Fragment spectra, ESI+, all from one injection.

{"spectrum_id": 1, "prec_mz": 264.1233, "precursor_charge": "1+", "mz_array": [147.0441,204.1021,168.0782,118.0863,219.0653,148.0477,220.0689,219.0919,264.1238,191.0703,205.1052,139.0392], "intensity_array": [100,39,15,11,7,5,4,4,3,3,2,2], "label": ["C9H7O2+","C12H14NO2+ (loss of C2H4O2)","C9H12O3+•","C5H12NO2+","C12H11O4+ (loss of C2H7N)","","","","C14H18NO4+ precursor","","",""]}
Annotation: Ion C14H18NO4+, likely [M+H]+ of C14H17NO4; structure open. Likely class: Cinnamic acids and derivatives. Confidence 0.90. Eluted at 3.5 min.

{"spectrum_id": 2, "prec_mz": 294.1705, "precursor_charge": "1+", "mz_array": [294.1698,179.0942,262.1440,136.0758,164.0706,258.0845,253.1438,72.0809,236.0558,121.0886,233.1042,263.1470,180.0985,257.0815,276.0954,203.1306,237.0594,178.0859,57.0703,217.0863,123.1170,259.0940,230.0891,98.0603,81.0701,178.0498,95.0855,143.0946,241.0868,277.1064,126.0545,102.0915,193.1390,251.1254,107.0855,223.1332], "intensity_array": [100,33,32,13,8,8,7,6,5,4,3,3,3,2,2,2,2,2,2,2,1,1,1,1,1,1,1,1,1,1,1,1,1,1,1,1], "label": ["C16H24NO4+ precursor","C10H13NO2+•","C15H20NO3+ (loss of CH4O)","C8H10NO+","C9H10NO2+","","C14H21O4+ (loss of C2H3N)","C4H10N+","","C8H11N+•","C13H15NO3+•","","","","","","","C10H12NO2+","C4H9+","C13H13O3+ (loss of C3H11NO)","C9H15+","","","C5H8NO+","","","","","","","","","","","",""]}
Annotation: Ion formula probably C16H24NO4+. Confidence 0.78. Eluted at 3.5 min.

{"spectrum_id": 3, "prec_mz": 261.0761, "precursor_charge": "1+", "mz_array": [261.0757,217.0860,243.0652,233.0809,215.0707,187.0753,219.0652,214.0864,199.0755,191.0703,218.0896,189.0912,186.0549,205.0861,242.0813,244.0686,234.0846,175.0754], "intensity_array": [100,78,31,26,17,10,7,6,5,5,5,4,4,3,2,2,2,2], "label": ["C14H13O5+ precursor","C13H13O3+ (loss of CO2)","C14H11O4+ (loss of H2O)","C13H13O4+ (loss of CO)","C13H11O3+ (loss of CH2O2)","C12H11O2+ (loss of C2H2O3)","C12H11O4+ (loss of C2H2O)","","C13H11O2+ (loss of CH2O3)","C11H11O3+ (loss of C3H2O2)","","C12H13O2+ (loss of C2O3)","","","","","",""]}
Annotation: Composition C14H13O5+; not identified further. Confidence 1.00. Eluted at 3.5 min.

{"spectrum_id": 4, "prec_mz": 249.1124, "precursor_charge": "1+", "mz_array": [249.1120,189.0912,231.1015,203.1065,221.0810,147.0806,161.0961,213.0909,125.0598,185.0961,203.0711,171.0805,190.0948,232.1038,189.0560,165.0550,143.0855,123.0442,161.0601,157.1009,208.0954,231.0645,119.0855,175.1120,222.1118,106.0865,133.1017,221.1137,175.0759,207.1383,139.0392,204.1104,107.0493,231.1392,144.0802,83.0491], "intensity_array": [100,33,26,16,9,8,6,3,3,3,2,2,2,2,2,2,2,2,1,1,1,1,1,1,1,1,1,1,1,1,1,1,1,1,1,1], "label": ["C14H17O4+ precursor","C12H13O2+ (loss of C2H4O2)","C14H15O3+ (loss of H2O)","C13H15O2+ (loss of CH2O2)","C12H13O4+ (loss of C2H4)","C10H11O+","C11H13O+ (loss of C3H4O3)","C14H13O2+ (loss of 2 H2O)","C7H9O2+","C13H13O+ (loss of CH2O2 + H2O)","C12H11O3+ (loss of C2H6O)","C12H11O+ (loss of C2H6O3)","","","","C9H9O3+ (loss of C5H8O)","C11H11+","C7H7O2+","C10H9O2+ (loss of C4H8O2)","","","","","","","","","","","","","","","","",""]}
Annotation: Ion C14H17O4+, likely [M+H]+ of C14H16O4; structure open. Confidence 0.74. Eluted at 3.5 min.
Ranked candidates for C14H16O4 [M+H]+: CC1=C2CC34CC(=O)OC3CC(C)(O4)C2CC1=O: 13%; Dykellic acid, C=C1C=C(CCC(=O)O)C(=O)OC1C=CC=CC: 4%; CC1CCC23CC(=O)OC2C2(C)C(=O)C=CC12O3: 3%; something else: 80%

{"spectrum_id": 5, "prec_mz": 323.0762, "precursor_charge": "1+", "mz_array": [261.0758,219.0652,263.0551,243.0653,305.0654,269.0445,245.0445,191.0703,213.0546,262.0792,217.0858,287.0551,215.0704,259.0605,220.0686,235.0603,233.0814,274.9986,264.0586,221.0442,187.0754,306.0691,244.0686], "intensity_array": [100,85,39,30,24,22,16,15,15,9,8,7,6,6,6,5,4,4,3,3,2,2,2], "label": ["C14H13O5+ (loss of CH2O3)","C12H11O4+","C13H11O6+ (loss of C2H4O2)","C14H11O4+ (loss of CH4O4)","C15H13O7+ (loss of H2O)","C15H9O5+ (loss of 3 H2O)","C13H9O5+ (loss of C2H6O3)","C11H11O3+","C13H9O3+","","C13H13O3+","C15H11O6+ (loss of 2 H2O)","C13H11O3+","C14H11O5+ (loss of CH2O2 + H2O)","","C12H11O5+ (loss of C3H4O3)","C13H13O4+ (loss of C2H2O4)","","","","","",""]}
Annotation: Ion C15H15O8+, likely [M+H]+ of C15H14O8; structure open. Confidence 0.99. Eluted at 3.5 min.
Ranked candidates for C15H14O8 [M+H]+: COc1cc(O)c(C(=O)O)c(C2=CC(=O)OC2(C)CC(=O)O)c1: 32%; COc1cc(O)c2c(c1)C1(CC(=O)O)OC(=O)CC1(C)OC2=O: 8%; COc1cc(O)c2c(c1)C(=CC(=O)O)C(C)(CC(=O)O)OC2=O: 6%; something else: 54%

{"spectrum_id": 6, "prec_mz": 340.1028, "precursor_charge": "1+", "mz_array": [261.0759,305.0656,219.0652,263.0552,223.1329,163.1118,243.0654,269.0448,205.1223,323.0761,191.0703,275.1278,262.0793,245.0446,217.0858,285.1123,89.0234,207.1017,233.1173,261.1104,175.0753,306.0692,71.0128,259.1330,213.0546,287.0551,323.1482,209.0809,221.0808,179.1067,303.1228,249.0762,135.1169,177.1274,224.1364,121.0650], "intensity_array": [100,63,48,33,24,21,16,16,13,13,10,9,9,9,8,8,7,7,7,7,7,6,6,6,6,6,5,5,5,5,5,5,5,4,4,4], "label": ["C14H13O5+ (loss of CH5NO3)","C15H13O7+ (loss of H2O + NH3)","C12H11O4+","C13H11O6+ (loss of C2H7NO2)","","C11H15O+","C14H11O4+ (loss of CH7NO4)","C15H9O5+ (loss of H9NO3)","C13H17O2+","C15H15O8+ (loss of NH3)","C11H11O3+","","","C13H9O5+ (loss of C2H9NO3)","C13H13O3+","","C3H5O3+","C12H15O3+","C14H17O3+","","C11H11O2+","","C3H3O2+","","C13H9O3+","C15H11O6+ (loss of 2 H2O + NH3)","","C11H13O4+","C12H13O4+","C11H15O2+","","C13H13O5+ (loss of C2H5NO3)","C10H15+","C12H17O+","","C8H9O+"]}
Annotation: Ion C15H18NO8+, likely [M+NH4]+ of C15H14O8; structure open. Confidence 0.94. Eluted at 3.5 min.
Ranked candidates for C15H14O8 [M+NH4]+: COc1cc(O)c(C(=O)O)c(C2=CC(=O)OC2(C)CC(=O)O)c1: 30%; COc1cc(O)c2c(c1)C1(CC(=O)O)OC(=O)CC1(C)OC2=O: 16%; COc1cc(O)c2c(c1)C(=CC(=O)O)C(C)(CC(=O)O)OC2=O: 14%; COc1cc(O)c2c(c1)C1(CC(=O)OC1(C)CC(=O)O)OC2=O: 6%; something else: 34%

{"spectrum_id": 7, "prec_mz": 305.0658, "precursor_charge": "1+", "mz_array": [219.0652,261.0759,213.0547,263.0552,191.0703,113.0597,269.0446,243.0653,245.0446,232.0686,123.0805,274.9986,287.0551,220.0686,235.0602,95.0856,259.0606,305.0635,215.0704,217.0858,221.0446,262.0792,165.0659,231.0651,233.0826,258.0473,217.0503,264.0589,246.0512,286.1071], "intensity_array": [100,49,29,27,25,24,22,21,14,9,8,8,8,7,7,7,7,6,5,5,4,4,4,3,3,3,3,2,2,2], "label": ["C12H11O4+ (loss of C3H2O3)","C14H13O5+ (loss of CO2)","C13H9O3+ (loss of C2H4O4)","C13H11O6+ (loss of C2H2O)","C11H11O3+","","C15H9O5+ (loss of 2 H2O)","C14H11O4+ (loss of CH2O3)","C13H9O5+ (loss of C2H4O2)","","","","C15H11O6+ (loss of H2O)","","C12H11O5+ (loss of C3H2O2)","","C14H11O5+ (loss of CH2O2)","C15H13O7+ precursor","C13H11O3+ (loss of C2H2O4)","C13H13O3+ (loss of C2O4)","C11H9O5+ (loss of C4H4O2)","","","","","","","","",""]}
Annotation: Composition C15H13O7+; not identified further. Confidence 1.00. Eluted at 3.6 min.

{"spectrum_id": 8, "prec_mz": 212.1282, "precursor_charge": "1+", "mz_array": [212.1282,57.0702,70.0653,137.0598,166.1227,195.1380,97.0649,85.0648,151.1119,170.0812,123.0804,135.1169,95.0856,138.0633,185.0597,109.0648,86.0965,184.1334,81.0699,125.0962,177.1273,88.0758,151.0738,107.0856,167.1068,95.0492,170.1176,195.1035,83.0491,193.1219,111.0805,109.1012,67.0544,148.1121,128.0341,82.0653], "intensity_array": [100,28,23,14,10,7,7,7,7,7,6,6,6,5,5,4,4,4,4,4,4,4,4,4,3,3,3,3,3,3,3,3,2,2,2,2], "label": ["C11H18NO3+ precursor","C4H9+","C4H8N+","C8H9O2+ (loss of C3H9NO)","C10H16NO+ (loss of CH2O2)","","C6H9O+","C5H9O+","C10H15O+ (loss of CH3NO2)","C8H12NO3+ (loss of C3H6)","C8H11O+ (loss of C3H7NO2)","C10H15+ (loss of CH3NO3)","C7H11+","","","C7H9O+","C5H12N+","C10H18NO2+ (loss of CO)","C6H9+","C8H13O+ (loss of C3H5NO2)","","C4H10NO+","","C8H11+","C10H15O2+ (loss of CH3NO)","C6H7O+","C9H16NO2+ (loss of C2H2O)","","C5H7O+","","C7H11O+","C8H13+","C5H7+","C10H14N+ (loss of CH2O2 + H2O)","C5H6NO3+ (loss of C6H12)","C5H8N+"]}
Annotation: Composition C11H18NO3+; not identified further. Confidence 1.00. Eluted at 3.6 min.

{"spectrum_id": 9, "prec_mz": 227.1280, "precursor_charge": "1+", "mz_array": [209.1173,227.1278,167.0703,139.0391,139.0754,210.1207,168.0780,125.0962,121.1013,149.0961,83.0491,167.1067,181.1223,123.0805,153.0910,111.0805], "intensity_array": [100,24,21,17,16,7,4,3,3,3,3,3,3,2,2,2], "label": ["C12H17O3+ (loss of H2O)","C12H19O4+ precursor","C9H11O3+ (loss of C3H8O)","C7H7O3+ (loss of C5H12O)","C8H11O2+ (loss of C4H8O2)","","","","","","","","","","",""]}
Annotation: Ion C12H19O4+, likely [M+H]+ of C12H18O4; structure open. Likely class: Pyrans. Confidence 1.00. Eluted at 3.6 min.
Ranked candidates for C12H18O4 [M+H]+: Scopupyrone, COc1cc(C(C)CC(C)O)oc(=O)c1C: 31%; something else: 69%

{"spectrum_id": 10, "prec_mz": 316.0818, "precursor_charge": "1+", "mz_array": [163.0390,149.0598,163.0724,275.1255,164.0423,177.0883,298.1544,145.0285,105.0336,102.0915,183.1010,135.0442,123.0441,268.1905,150.0633,216.1235], "intensity_array": [100,15,12,7,5,5,5,5,4,4,3,3,3,3,2,2], "label": ["C9H7O3+","C9H9O2+","","","","","","C9H5O2+","C7H5O+","","","","","","",""]}
Annotation: Composition C16H14NO6+; not identified further. Confidence 0.99. Eluted at 3.6 min.

{"spectrum_id": 11, "prec_mz": 209.1173, "precursor_charge": "1+", "mz_array": [209.1161,167.0704,151.0391,139.0754,149.0961,191.0704,139.0392,121.1012,95.0492,153.0911,163.1109,107.0855,185.9877,191.1048,168.0771,95.0856,149.0599,191.1409,167.9772,151.1116,131.0855,135.1169,93.0700,57.0702,137.0963,135.0806,97.0649,154.0499,133.1013,149.1323,113.9637,179.1069,69.0700,145.1013,83.0491,163.0749], "intensity_array": [100,29,20,15,15,12,12,10,10,10,9,9,8,8,8,8,7,7,6,6,6,6,6,6,6,6,6,6,6,5,5,5,5,5,5,5], "label": ["C12H17O3+ precursor","C9H11O3+ (loss of C3H6)","C8H7O3+ (loss of C4H10)","C8H11O2+ (loss of C4H6O)","C10H13O+ (loss of C2H4O2)","","C7H7O3+ (loss of C5H10)","C9H13+ (loss of C3H4O3)","C6H7O+","C9H13O2+ (loss of C3H4O)","C11H15O+ (loss of CH2O2)","C8H11+","","","","C7H11+","C9H9O2+ (loss of C3H8O)","","","C10H15O+ (loss of C2H2O2)","C10H11+ (loss of C2H6O3)","C10H15+ (loss of C2H2O3)","C7H9+","C4H9+","C9H13O+ (loss of C3H4O2)","C9H11O+ (loss of C3H6O2)","C6H9O+","","C10H13+ (loss of C2H4O3)","","","C11H15O2+ (loss of CH2O)","C5H9+","C11H13+ (loss of CH2O2 + H2O)","C5H7O+","C10H11O2+ (loss of C2H6O)"]}
Annotation: Composition C12H17O3+; not identified further. Confidence 1.00. Eluted at 3.6 min.

{"spectrum_id": 12, "prec_mz": 241.1436, "precursor_charge": "1+", "mz_array": [205.1224,121.0649,151.1118,159.1169,223.1330,177.1275,179.1068,206.1258,93.0700,163.1117,195.1382,177.0912,139.0754,199.1157,107.0856,119.0857,121.1011,149.1325,105.0700,135.1169,131.0857,133.1014,123.0804], "intensity_array": [100,31,19,12,10,10,9,9,8,5,3,3,3,3,3,3,2,2,2,2,2,2,2], "label": ["C13H17O2+ (loss of 2 H2O)","C8H9O+","C10H15O+ (loss of C3H6O3)","C12H15+ (loss of CH6O4)","C13H19O3+ (loss of H2O)","C12H17O+ (loss of CH2O2 + H2O)","C11H15O2+ (loss of C2H6O2)","","C7H9+","C11H15O+ (loss of C2H6O3)","","","","","","","","","","","","",""]}
Annotation: Ion C13H21O4+, likely [M+H]+ of C13H20O4; structure open. Confidence 0.98. Eluted at 3.6 min.

{"spectrum_id": 13, "prec_mz": 314.1964, "precursor_charge": "1+", "mz_array": [269.1386,149.0599,225.1120,251.1280,209.1173,207.1014,270.1424,179.1068,163.0729,224.1044,141.0547,177.0889,165.0910,113.0599,233.1175,197.1287,181.0861,123.0805,151.0731,123.0443,273.0752,139.0755,105.0335,139.0390,111.0806], "intensity_array": [100,17,12,12,12,10,8,7,5,5,4,4,3,3,3,3,3,3,2,2,2,2,2,2,2], "label": ["C14H21O5+ (loss of C2H7N)","C9H9O2+","C12H17O4+ (loss of C4H11NO)","C14H19O4+ (loss of C2H9NO)","C12H17O3+","","","C11H15O2+","","","C7H9O3+","","","","","","","","","","","","","",""]}
Annotation: Composition C16H28NO5+; not identified further. Confidence 0.96. Eluted at 3.6 min.

{"spectrum_id": 14, "prec_mz": 205.1226, "precursor_charge": "1+", "mz_array": [205.1223,151.1118,121.0648,159.1169,177.1274,93.0699,145.0648,163.1117,177.0913,119.0856,105.0699,131.0857,117.0700,107.0855,83.0492,144.0936,149.1324,121.1012,187.1119,173.0600,135.1169,135.0805,149.0963,188.0345,91.0542,133.1012,175.1118,163.0755,57.0338,152.1152,55.0546,149.0597,137.0963,178.1184,69.0700,122.0681], "intensity_array": [100,39,30,24,15,12,10,9,8,6,5,5,4,4,3,3,3,3,3,3,3,3,2,2,2,2,2,2,2,2,2,1,1,1,1,1], "label": ["C13H17O2+ precursor","C10H15O+ (loss of C3H2O)","C8H9O+ (loss of C5H8O)","C12H15+ (loss of CH2O2)","C12H17O+ (loss of CO)","C7H9+","C10H9O+ (loss of C3H8O)","C11H15O+ (loss of C2H2O)","C11H13O2+ (loss of C2H4)","C9H11+ (loss of C4H6O2)","C8H9+","C10H11+ (loss of C3H6O2)","C9H9+ (loss of C4H8O2)","C8H11+ (loss of C5H6O2)","C5H7O+","","C11H17+ (loss of C2O2)","C9H13+ (loss of C4H4O2)","C13H15O+ (loss of H2O)","","C10H15+ (loss of C3H2O2)","C9H11O+ (loss of C4H6O)","C10H13O+ (loss of C3H4O)","","C7H7+","C10H13+ (loss of C3H4O2)","C12H15O+ (loss of CH2O)","C10H11O2+ (loss of C3H6)","C3H5O+","","","","","","",""]}
Annotation: Composition C13H17O2+; not identified further. Confidence 0.99. Co-elutes with scan 12, which gives this ion as a fragment: possibly formed in the source. Eluted at 3.6 min.

{"spectrum_id": 15, "prec_mz": 284.1495, "precursor_charge": "1+", "mz_array": [115.0754,168.0656,266.1389,150.0551,161.0809,83.0492,151.0391,59.0494,284.1495,55.0546,206.1176,224.1282,177.0886,252.1234,267.1436,234.1126,124.0758,97.0650,139.0391,169.0686,266.1723,225.1118,125.0596,123.0806,152.0430,116.0787,143.0703,89.0597,207.0837,162.0843,207.1001,163.0730,81.0699,179.1063,265.1060,57.0702], "intensity_array": [100,92,84,72,56,55,52,49,12,12,12,12,10,9,6,4,4,4,4,4,3,3,3,3,3,3,3,3,2,2,2,2,2,2,2,2], "label": ["C6H11O2+","C8H10NO3+","C14H20NO4+ (loss of H2O)","C8H8NO2+","C7H13O4+","C5H7O+","C8H7O3+","C3H7O+","C14H22NO5+ precursor","C4H7+","C12H16NO2+ (loss of C2H6O3)","C12H18NO3+ (loss of C2H4O2)","","C13H18NO4+ (loss of CH4O)","","C13H16NO3+ (loss of CH6O2)","C7H10NO+","","","","","","","","","","","","","","","","","","",""]}
Annotation: Composition C14H22NO5+; not identified further. Confidence 0.96. Eluted at 3.7 min.

{"spectrum_id": 16, "prec_mz": 301.1619, "precursor_charge": "1+", "mz_array": [163.0727,225.1098,177.0884,130.0653,195.0991,239.1253,165.0884,207.0992,179.1067,116.0707,164.0773,261.0756,117.0742], "intensity_array": [100,15,14,13,11,8,7,6,6,4,4,3,2], "label": ["C6H7N6+","C8H13N6O2+ (loss of C3H8O2)","","","C7H11N6O+","C9H15N6O2+ (loss of C2H6O2)","C6H9N6+","C8H11N6O+ (loss of C3H10O3)","","C5H10NO2+","","",""]}
Annotation: Ion C11H21N6O4+, likely [M+H]+ of C11H20N6O4; structure open. Confidence 0.93. Eluted at 3.7 min.
Ranked candidates: COCNc1nc(N(CO)COC)nc(N(CO)COC)n1 as [M+H-H2O]+: 18%; COCNc1nc(NC(C)=O)nc(N(COC)COC)n1 as [M+H]+: 7%; COCN(CO)c1nc(NCO)nc(N(COC)COC)n1 as [M+H-H2O]+: 6%; COCNc1nc(N(C)COC)nc(N(C=O)COC)n1 as [M+H]+: 4%; something else: 65%

{"spectrum_id": 17, "prec_mz": 237.1487, "precursor_charge": "1+", "mz_array": [165.0912,237.1484,197.0811,164.1071,195.1383,153.0548,136.0759,139.1119,137.0962,196.0969,177.1274,109.1013,99.0441,191.1431,137.0598,107.0856,191.1064,220.1330,192.1014,149.1327,121.1013,109.0649,219.1375,122.0602,123.0805,57.0702,57.0338,219.1019,210.1123,93.0700,123.0442,81.0700,135.1169,95.0856,119.0856,166.0946], "intensity_array": [100,39,25,19,16,14,13,12,12,12,11,11,10,9,9,8,8,8,8,8,8,8,7,7,7,7,6,6,6,6,5,5,5,5,5,5], "label": ["C10H13O2+ (loss of C4H8O)","C14H21O3+ precursor","","","C12H19O2+ (loss of C2H2O)","C8H9O3+ (loss of C6H12)","","C9H15O+ (loss of C5H6O2)","C9H13O+","","C12H17O+ (loss of C2H4O2)","C8H13+","C5H7O2+","C13H19O+ (loss of CH2O2)","C8H9O2+","C8H11+","C12H15O2+ (loss of C2H6O)","","","C11H17+ (loss of C3H4O3)","C9H13+","C7H9O+","C14H19O2+ (loss of H2O)","","C8H11O+","C4H9+","C3H5O+","","","C7H9+","C7H7O2+","C6H9+","C10H15+","C7H11+","C9H11+",""]}
Annotation: Ion C14H21O3+, likely [M+H]+ of C14H20O3; structure open. Confidence 0.91. Eluted at 3.7 min.
Ranked candidates for C14H20O3 [M+H]+: Cc1c(C)c2c(c(C)c1O)CCC(C)(CO)O2: 5%; Ceratenolone, CCC(C)C1=CC(=O)C(C)(CC)C(=O)C1=CO: 5%; CC1=C(O)C(C)C2C(=C1C)OC(=O)CC2(C)C: 3%; something else: 87%

{"spectrum_id": 18, "prec_mz": 295.1181, "precursor_charge": "1+", "mz_array": [241.0862,259.0968,277.1075,203.1069,295.1177,217.0861,231.1017,277.1434,193.0498,205.0862,213.0912,258.0846,177.0546,242.0894,260.1006,69.0337,72.0809,189.0913,229.0871,251.1258,278.1106,168.1019,130.0653,196.0965,55.0182,215.1072,123.1171,233.1182,276.0954,232.1048,267.1119,74.0964,234.1122,203.0713,277.2152,278.1418], "intensity_array": [100,100,56,34,34,31,30,18,16,14,12,11,10,9,9,9,8,6,6,6,6,5,5,4,4,4,4,3,3,3,3,3,3,3,3,3], "label": ["C15H13O3+ (loss of 3 H2O)","C15H15O4+ (loss of 2 H2O)","C15H17O5+ (loss of H2O)","C13H15O2+ (loss of C2H4O4)","C15H19O6+ precursor","C13H13O3+ (loss of C2H6O3)","C14H15O3+ (loss of CH2O2 + H2O)","","C10H9O4+","C12H13O3+ (loss of C3H6O3)","C14H13O2+ (loss of CH6O4)","","C10H9O3+","","","C4H5O+","","C12H13O2+","","","","","","","C3H3O+","C14H15O2+ (loss of CH4O4)","","","","","","","","","",""]}
Annotation: Ion C15H19O6+, likely [M+H]+ of C15H18O6; structure open. Confidence 0.98. Eluted at 3.7 min.
Ranked candidates for C15H18O6 [M+H]+: COc1cc(O)c2c(c1)C1CC(O)C(O)CC1(C)OC2=O: 29%; Scytalol A, COc1cc(O)c2c(c1)C(O)C1CC(C)(O)OCC1C2=O: 3%; something else: 68%

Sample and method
Sample origin: Alternaria
Instrument: Q Exactive
Method: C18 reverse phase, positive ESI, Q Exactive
Material: fungal culture extract
Time: 3 weeks
Extract: ethyl acetate
Dataset: Chemical and Genetic Fungal Diversity
